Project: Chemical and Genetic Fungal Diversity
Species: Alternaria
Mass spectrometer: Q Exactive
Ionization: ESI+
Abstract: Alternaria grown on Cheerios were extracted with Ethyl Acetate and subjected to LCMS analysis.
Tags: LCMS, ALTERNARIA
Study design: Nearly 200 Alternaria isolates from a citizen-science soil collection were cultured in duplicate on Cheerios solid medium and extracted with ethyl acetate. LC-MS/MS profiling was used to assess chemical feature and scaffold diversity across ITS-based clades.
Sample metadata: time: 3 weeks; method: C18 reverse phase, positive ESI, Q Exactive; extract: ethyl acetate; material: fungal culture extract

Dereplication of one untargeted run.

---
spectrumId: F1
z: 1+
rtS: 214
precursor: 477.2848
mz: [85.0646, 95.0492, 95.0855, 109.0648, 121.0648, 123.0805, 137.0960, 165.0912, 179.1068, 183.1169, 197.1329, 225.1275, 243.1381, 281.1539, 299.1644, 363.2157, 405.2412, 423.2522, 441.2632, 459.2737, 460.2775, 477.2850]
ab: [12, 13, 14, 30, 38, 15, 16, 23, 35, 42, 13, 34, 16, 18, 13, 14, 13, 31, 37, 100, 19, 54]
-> The ion is C27H41O7+.
Assigned peaks: 85.0646 C5H9O+ | 95.0492 C6H7O+ | 95.0855 C7H11+ | 109.0648 C7H9O+ | 121.0648 C8H9O+ | 123.0805 C8H11O+ | 137.0960 C9H13O+ | 165.0912 C10H13O2+ | 179.1068 C11H15O2+ | 183.1169 C14H15+ | 197.1329 C15H17+ | 225.1275 C16H17O+ | 243.1381 C16H19O2+ | 299.1644 C19H23O3+ | 363.2157 C21H31O5+ | 405.2412 C27H33O3+ (loss of H8O4) | 423.2522 C27H35O4+ (loss of 3 H2O) | 441.2632 C27H37O5+ (loss of 2 H2O) | 459.2737 C27H39O6+ (loss of H2O) | 477.2850 precursor

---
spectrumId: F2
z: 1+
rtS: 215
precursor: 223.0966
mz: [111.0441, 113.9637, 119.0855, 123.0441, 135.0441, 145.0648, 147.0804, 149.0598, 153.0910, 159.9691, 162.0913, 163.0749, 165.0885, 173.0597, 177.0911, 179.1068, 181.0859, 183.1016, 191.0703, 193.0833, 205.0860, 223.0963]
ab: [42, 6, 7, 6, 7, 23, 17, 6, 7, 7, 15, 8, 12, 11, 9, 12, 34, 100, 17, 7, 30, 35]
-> The ion is C12H15O4+.
Assigned peaks: 111.0441 C6H7O2+ | 119.0855 C9H11+ | 123.0441 C7H7O2+ | 135.0441 C8H7O2+ (loss of C4H8O2) | 145.0648 C10H9O+ (loss of C2H6O3) | 147.0804 C10H11O+ (loss of C2H4O3) | 149.0598 C9H9O2+ (loss of C3H6O2) | 153.0910 C9H13O2+ (loss of C3H2O2) | 163.0749 C10H11O2+ (loss of C2H4O2) | 173.0597 C11H9O2+ (loss of CH6O2) | 177.0911 C11H13O2+ (loss of CH2O2) | 179.1068 C11H15O2+ (loss of CO2) | 181.0859 C10H13O3+ (loss of C2H2O) | 191.0703 C11H11O3+ (loss of CH4O) | 205.0860 C12H13O3+ (loss of H2O) | 223.0963 precursor

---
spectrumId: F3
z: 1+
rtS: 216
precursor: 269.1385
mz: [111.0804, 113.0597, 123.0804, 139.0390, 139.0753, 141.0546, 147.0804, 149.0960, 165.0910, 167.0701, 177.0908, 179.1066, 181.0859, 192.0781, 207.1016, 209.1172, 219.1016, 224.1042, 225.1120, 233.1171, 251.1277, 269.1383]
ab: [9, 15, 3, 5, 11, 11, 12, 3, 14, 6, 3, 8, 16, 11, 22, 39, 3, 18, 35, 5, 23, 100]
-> The ion is C14H21O5+.
Assigned peaks: 111.0804 C7H11O+ | 113.0597 C6H9O2+ | 123.0804 C8H11O+ | 139.0390 C7H7O3+ | 139.0753 C8H11O2+ | 141.0546 C7H9O3+ | 147.0804 C10H11O+ | 149.0960 C10H13O+ | 165.0910 C10H13O2+ | 167.0701 C9H11O3+ | 177.0908 C11H13O2+ (loss of C3H8O3) | 179.1066 C11H15O2+ (loss of C3H6O3) | 181.0859 C10H13O3+ (loss of C4H8O2) | 192.0781 C11H12O3+• | 207.1016 C12H15O3+ (loss of C2H6O2) | 209.1172 C12H17O3+ (loss of C2H4O2) | 219.1016 C13H15O3+ (loss of CH6O2) | 224.1042 C12H16O4+• | 225.1120 C12H17O4+ (loss of C2H4O) | 233.1171 C14H17O3+ (loss of 2 H2O) | 251.1277 C14H19O4+ (loss of H2O) | 269.1383 precursor
